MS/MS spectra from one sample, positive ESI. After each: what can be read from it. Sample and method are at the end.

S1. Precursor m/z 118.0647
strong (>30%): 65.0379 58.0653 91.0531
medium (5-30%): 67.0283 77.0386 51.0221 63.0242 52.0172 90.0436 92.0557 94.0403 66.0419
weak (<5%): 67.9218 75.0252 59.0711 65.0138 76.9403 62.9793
Assigned ions: 91.0531 C7H7+, 77.0386 C6H5+, 65.0379 C5H5+, 63.0242 C5H3+, 52.0172 C3H2N+, 51.0221 C4H3+. Composition C8H8N+; not identified further. Likely class: Indoles and derivatives. RT = 94 s

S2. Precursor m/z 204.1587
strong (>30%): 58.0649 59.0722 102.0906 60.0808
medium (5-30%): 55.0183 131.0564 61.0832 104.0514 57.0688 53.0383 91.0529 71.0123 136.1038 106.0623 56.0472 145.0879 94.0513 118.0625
Fragment formulas: 102.0906 C5H12NO+, 60.0808 C3H10N+, 58.0649 C3H8N+. Composition C10H22NO3+; not identified further. RT = 42 s

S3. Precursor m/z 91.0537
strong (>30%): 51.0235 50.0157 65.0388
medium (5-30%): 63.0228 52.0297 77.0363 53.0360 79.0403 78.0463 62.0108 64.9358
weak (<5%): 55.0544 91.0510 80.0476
Main product ions: 65.0388 C5H5+, 51.0235 C4H3+. Composition C7H7+; not identified further. RT = 127 s

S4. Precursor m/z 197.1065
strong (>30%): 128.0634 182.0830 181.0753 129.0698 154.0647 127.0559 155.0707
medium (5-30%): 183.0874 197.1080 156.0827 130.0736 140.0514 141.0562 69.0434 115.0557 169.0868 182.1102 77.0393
Fragment formulas: 181.0753 C12H9N2+, 154.0647 C11H8N+, 129.0698 C10H9+, 69.0434 C3H5N2+. Ion C13H13N2+, likely [M+H]+ of C13H12N2; structure open. RT = 67 s

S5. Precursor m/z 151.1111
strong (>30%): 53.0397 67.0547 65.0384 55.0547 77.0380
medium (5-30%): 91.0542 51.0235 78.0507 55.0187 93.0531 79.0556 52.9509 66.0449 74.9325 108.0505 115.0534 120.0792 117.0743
Composition C10H15O+; not identified further. RT = 74 s.
Ranked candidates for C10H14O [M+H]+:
2,4,7-decatrienal, CCC=CCC=CC=CC=O (10%)
none of these (90%)

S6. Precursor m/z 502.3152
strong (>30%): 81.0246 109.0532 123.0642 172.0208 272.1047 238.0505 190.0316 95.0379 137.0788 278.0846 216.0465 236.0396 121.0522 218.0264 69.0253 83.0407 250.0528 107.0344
Unknown. RT = 185 s

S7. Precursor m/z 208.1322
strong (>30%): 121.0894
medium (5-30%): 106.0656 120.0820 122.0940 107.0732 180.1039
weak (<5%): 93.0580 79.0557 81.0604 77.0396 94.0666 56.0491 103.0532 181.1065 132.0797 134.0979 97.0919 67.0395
Fragments: 120.0820 C8H10N+, 106.0656 C7H8N+. Composition C12H18NO2+; not identified further. RT = 45 s

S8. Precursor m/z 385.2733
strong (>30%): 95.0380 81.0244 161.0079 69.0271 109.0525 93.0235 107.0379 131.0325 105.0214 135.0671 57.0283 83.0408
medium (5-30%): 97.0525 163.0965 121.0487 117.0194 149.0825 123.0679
No annotation. RT = 228 s

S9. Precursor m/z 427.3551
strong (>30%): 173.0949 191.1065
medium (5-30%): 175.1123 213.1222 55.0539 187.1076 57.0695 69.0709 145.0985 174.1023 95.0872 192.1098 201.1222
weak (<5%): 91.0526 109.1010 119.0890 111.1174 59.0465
Fragment formulas: 191.1065 C12H15O2+, 175.1123 C12H15O+, 173.0949 C12H13O+, 55.0539 C4H7+. Ion C29H47O2+, likely [M+H]+ of C29H46O2; structure open. RT = 274 s.
Ranked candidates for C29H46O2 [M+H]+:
CCC(CCC(C)C1CCC2C3=C(CCC21C)C1(C)CCC(O)CC1=CC3=O)C(C)C (31%)
none of these (69%)

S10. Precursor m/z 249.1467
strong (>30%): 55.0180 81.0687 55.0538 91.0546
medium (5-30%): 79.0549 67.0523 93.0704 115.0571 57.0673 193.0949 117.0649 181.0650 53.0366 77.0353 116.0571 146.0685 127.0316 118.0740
Main product ions: 81.0687 C6H9+, 55.0538 C4H7+, 55.0180 C3H3O+. Composition C15H21O3+; not identified further. RT = 126 s

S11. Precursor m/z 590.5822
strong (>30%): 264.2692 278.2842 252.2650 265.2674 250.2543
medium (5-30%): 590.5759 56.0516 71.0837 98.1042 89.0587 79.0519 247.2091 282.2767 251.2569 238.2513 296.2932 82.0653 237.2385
Peaks explained: 278.2842 C19H36N+, 264.2692 C18H34N+, 250.2543 C17H32N+. [M+H-H2O]+ of Cer 39:1;O2, C39H77NO3 (rule-based lipid annotation). Only the total of carbons and double bonds is known. RT = 341 s

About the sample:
Source given for the study: Marine sponges, algae and tunicates
Study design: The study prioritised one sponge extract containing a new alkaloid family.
Extract: n-BuOH partition of EtOH extract
Material: marine sponge n-BuOH extract
Method: UPLC-QTOF MS/MS, Agilent 6545
Project: Marine Specimens Lab
